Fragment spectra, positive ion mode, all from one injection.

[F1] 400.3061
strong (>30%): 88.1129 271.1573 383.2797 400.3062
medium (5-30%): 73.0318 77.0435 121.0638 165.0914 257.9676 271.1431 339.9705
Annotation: Composition C22H42NO5+; not identified further. Estimated probability 0.99. RT = 0.8 min.
Peaks:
- m/z 165.0914 C10H13O2+
- m/z 383.2797 C22H39O5+ (NH3 lost)
- m/z 400.3062 C22H42NO5+ (precursor)

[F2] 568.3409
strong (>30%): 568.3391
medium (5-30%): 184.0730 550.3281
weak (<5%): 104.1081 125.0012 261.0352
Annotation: lysophosphatidylcholine; LPC 22:6; C30H50NO7P; [M+H]+. Double-bond position and branching are not determined. RT = 1.1 min.
Peaks:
- m/z 104.1081 C5H14NO+
- m/z 184.0730 C5H15NO4P+
- m/z 550.3281 C30H49NO6P+ (H2O lost)
- m/z 568.3391 C30H51NO7P+ (precursor)

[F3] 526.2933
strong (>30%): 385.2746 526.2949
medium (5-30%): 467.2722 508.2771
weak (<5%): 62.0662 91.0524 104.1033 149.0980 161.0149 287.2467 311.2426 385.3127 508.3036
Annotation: [M+H]+ of LPE 22:6, C27H44NO7P (rule-based lipid annotation). Double-bond position and branching are not determined. RT = 1.2 min.
Peaks:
- m/z 385.2746 C25H37O3+ (C2H8NO4P lost)
- m/z 526.2949 C27H45NO7P+ (precursor)

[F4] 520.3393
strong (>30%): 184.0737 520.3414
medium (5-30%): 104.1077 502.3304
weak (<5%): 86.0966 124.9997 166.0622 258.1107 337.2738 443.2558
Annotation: Lipid: LPC 18:2 (C26H50NO7P, [M+H]+). Double-bond position and branching are not determined. RT = 1.2 min.
Peaks:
- m/z 86.0966 C5H12N+
- m/z 104.1077 C5H14NO+
- m/z 124.9997 C2H6O4P+
- m/z 184.0737 C5H15NO4P+
- m/z 502.3304 C26H49NO6P+ (H2O lost)
- m/z 520.3414 C26H51NO7P+ (precursor)

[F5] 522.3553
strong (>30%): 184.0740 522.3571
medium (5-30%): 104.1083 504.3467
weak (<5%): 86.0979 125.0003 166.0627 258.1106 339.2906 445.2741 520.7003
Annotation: Lipid: LPC 18:1 (C26H52NO7P, [M+H]+). RT = 1.7 min.
Peaks:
- m/z 125.0003 C2H6O4P+
- m/z 184.0740 C5H15NO4P+
- m/z 339.2906 C21H39O3+ (C5H14NO4P lost)
- m/z 504.3467 C26H51NO6P+ (H2O lost)
- m/z 522.3571 C26H53NO7P+ (precursor)

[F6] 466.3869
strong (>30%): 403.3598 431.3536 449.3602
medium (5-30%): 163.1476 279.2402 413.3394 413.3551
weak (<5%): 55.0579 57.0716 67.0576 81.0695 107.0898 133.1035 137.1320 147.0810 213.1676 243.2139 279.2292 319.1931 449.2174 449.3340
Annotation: Composition C28H52NO4+; not identified further. Estimated probability 1.00. RT = 1.9 min.
Peaks:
- m/z 81.0695 C6H9+
- m/z 163.1476 C12H19+
- m/z 403.3598 C27H47O2+ (CH5NO2 lost)
- m/z 413.3394 C28H45O2+ (2 H2O + NH3 lost)
- m/z 431.3536 C28H47O3+ (H2O + NH3 lost)
- m/z 449.3602 C28H49O4+ (NH3 lost)

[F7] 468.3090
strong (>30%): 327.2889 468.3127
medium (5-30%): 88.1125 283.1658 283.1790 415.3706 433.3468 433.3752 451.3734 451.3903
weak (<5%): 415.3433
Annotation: LPE 17:0, C22H46NO7P, [M+H]+; lysophosphatidylethanolamine by its class-specific fragments. RT = 2.1 min.
Peaks:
- m/z 88.1125 C5H14N+
- m/z 283.1658 C12H28O5P+ (C10H19NO2 lost)
- m/z 327.2889 C20H39O3+ (C2H8NO4P lost)
- m/z 468.3127 C22H47NO7P+ (precursor)

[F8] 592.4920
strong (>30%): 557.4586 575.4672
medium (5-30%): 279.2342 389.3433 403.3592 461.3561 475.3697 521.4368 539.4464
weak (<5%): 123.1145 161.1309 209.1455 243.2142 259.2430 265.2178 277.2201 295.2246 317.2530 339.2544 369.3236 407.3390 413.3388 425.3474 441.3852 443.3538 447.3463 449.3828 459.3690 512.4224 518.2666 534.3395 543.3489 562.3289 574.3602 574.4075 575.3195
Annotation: Ion C36H66NO5+, likely [M+NH4]+ of C36H62O5; structure open. Estimated probability 0.91. RT = 2.5 min.
Peaks:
- m/z 389.3433 C26H45O2+
- m/z 403.3592 C27H47O2+ (C9H19NO3 lost)
- m/z 521.4368 C36H57O2+ (H9NO3 lost)
- m/z 539.4464 C36H59O3+ (2 H2O + NH3 lost)
- m/z 557.4586 C36H61O4+ (H2O + NH3 lost)
- m/z 575.4672 C36H63O5+ (NH3 lost)

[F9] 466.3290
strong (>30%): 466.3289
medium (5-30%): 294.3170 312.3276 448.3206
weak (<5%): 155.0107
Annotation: Ion C23H49NO6P+, likely [M+H]+ of C23H48NO6P; structure open. Estimated probability 0.98. RT = 2.8 min.
Peaks:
- m/z 155.0107 C3H8O5P+
- m/z 294.3170 C20H40N+ (C3H9O6P lost)
- m/z 312.3276 C20H42NO+ (C3H7O5P lost)
- m/z 448.3206 C23H47NO5P+ (H2O lost)
- m/z 466.3289 C23H49NO6P+ (precursor)

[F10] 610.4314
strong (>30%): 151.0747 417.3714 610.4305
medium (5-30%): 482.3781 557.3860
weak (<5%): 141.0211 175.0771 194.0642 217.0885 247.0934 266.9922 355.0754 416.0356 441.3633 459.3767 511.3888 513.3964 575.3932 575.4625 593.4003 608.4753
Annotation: Ion C34H60NO8+, likely [M+NH4]+ of C34H56O8; structure open. Likely class: Prenol lipids. Estimated probability 0.99. RT = 2.9 min.
Candidates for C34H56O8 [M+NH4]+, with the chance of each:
- Cc1c(OC2OC(C(=O)O)C(O)C(O)C2O)cc2c(c1C)OC(C)(CCCC(C)CCCC(C)CCCC(C)C)CC2 (in silico): 0.19
- something else: 0.81
Peaks:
- m/z 151.0747 C9H11O2+
- m/z 417.3714 C28H49O2+ (C6H11NO6 lost)
- m/z 482.3781 C32H50O3+•
- m/z 513.3964 C33H53O4+ (CH7NO4 lost)
- m/z 557.3860 C34H53O6+ (2 H2O + NH3 lost)
- m/z 610.4305 C34H60NO8+ (precursor)

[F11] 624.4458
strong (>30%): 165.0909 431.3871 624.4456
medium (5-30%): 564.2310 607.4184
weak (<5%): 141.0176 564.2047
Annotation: Ion C35H62NO8+, likely [M+NH4]+ of C35H58O8; structure open. Estimated probability 1.00. RT = 3.0 min.
Candidates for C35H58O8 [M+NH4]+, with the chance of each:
- Cc1c(C)c2c(c(C)c1OC1OC(C(=O)O)C(O)C(O)C1O)CCC(C)(CCCC(C)CCCC(C)CCCC(C)C)O2 (in silico): 0.23
- something else: 0.77
Peaks:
- m/z 165.0909 C10H13O2+
- m/z 431.3871 C29H51O2+ (C6H11NO6 lost)
- m/z 607.4184 C35H59O8+ (NH3 lost)
- m/z 624.4456 C35H62NO8+ (precursor)

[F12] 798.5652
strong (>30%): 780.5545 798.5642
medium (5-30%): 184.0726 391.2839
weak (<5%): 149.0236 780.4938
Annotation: Ion C44H81NO9P+, likely [M+H]+ of C44H80NO9P; structure open. Likely class: Glycerophospholipids. Estimated probability 0.91. RT = 4.7 min.
Peaks:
- m/z 184.0726 C5H15NO4P+
- m/z 391.2839 C24H39O4+
- m/z 780.5545 C44H79NO8P+ (H2O lost)
- m/z 798.5642 C44H81NO9P+ (precursor)

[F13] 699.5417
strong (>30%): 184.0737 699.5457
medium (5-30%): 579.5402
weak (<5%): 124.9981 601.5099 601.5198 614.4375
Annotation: SM 34:3;O2, C39H75N2O6P, [M+H]+; sphingomyelin by its class-specific fragments. Only the total of carbons and double bonds is known. RT = 4.8 min.
Peaks:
- m/z 124.9981 C4HN2O3+
- m/z 184.0737 C5H15NO4P+
- m/z 601.5099 C34H70N2O4P+ (C5H6O2 lost)
- m/z 699.5457 C39H76N2O6P+ (precursor)

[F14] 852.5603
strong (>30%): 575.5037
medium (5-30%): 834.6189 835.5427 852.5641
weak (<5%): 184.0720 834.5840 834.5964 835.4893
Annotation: [M+NH4]+ of PI 34:2, C43H79O13P (rule-based lipid annotation). Sum composition; the individual chains are not resolved. RT = 5.2 min.
Peaks:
- m/z 575.5037 C37H67O4+
- m/z 852.5641 C43H83NO13P+ (precursor)

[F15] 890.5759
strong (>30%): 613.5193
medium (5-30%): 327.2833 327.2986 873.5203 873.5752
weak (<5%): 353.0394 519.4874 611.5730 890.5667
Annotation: Level 3: PI 37:4 | C46H81O13P | [M+NH4]+. Only the total of carbons and double bonds is known. RT = 5.5 min.
Peaks:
- m/z 611.5730 C42H75O2+
- m/z 613.5193 C40H69O4+
- m/z 890.5667 C46H85NO13P+ (precursor)

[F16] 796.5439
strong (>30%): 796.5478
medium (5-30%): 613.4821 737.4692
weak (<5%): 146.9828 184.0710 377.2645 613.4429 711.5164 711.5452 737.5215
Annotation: [M+Na]+ of PC 34:2;O, C42H80NO9P. Estimated probability 0.93. RT = 5.6 min.
Peaks:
- m/z 377.2645 C21H38NaO4+
- m/z 737.4692 C39H71NaO9P+ (C3H9N lost)
- m/z 796.5478 C42H80NNaO9P+ (precursor)

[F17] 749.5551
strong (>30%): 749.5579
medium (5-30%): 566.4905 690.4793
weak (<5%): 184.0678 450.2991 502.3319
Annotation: Ion C41H79N2NaO6P+, likely [M+Na]+ of C41H79N2O6P; structure open. Estimated probability 0.99. RT = 5.6 min.
Peaks:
- m/z 450.2991 C22H45NO6P+
- m/z 690.4793 C38H70NNaO6P+ (C3H9N lost)
- m/z 749.5579 C41H79N2NaO6P+ (precursor)

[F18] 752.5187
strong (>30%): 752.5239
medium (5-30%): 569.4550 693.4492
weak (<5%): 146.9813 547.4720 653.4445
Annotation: Ion C40H76NNaO8P+, likely [M+Na]+ of C40H76NO8P; structure open. Estimated probability 0.98. RT = 5.7 min.
Peaks:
- m/z 146.9813 C2H5NaO4P+
- m/z 693.4492 C37H67NaO8P+ (C3H9N lost)
- m/z 752.5239 C40H76NNaO8P+ (precursor)

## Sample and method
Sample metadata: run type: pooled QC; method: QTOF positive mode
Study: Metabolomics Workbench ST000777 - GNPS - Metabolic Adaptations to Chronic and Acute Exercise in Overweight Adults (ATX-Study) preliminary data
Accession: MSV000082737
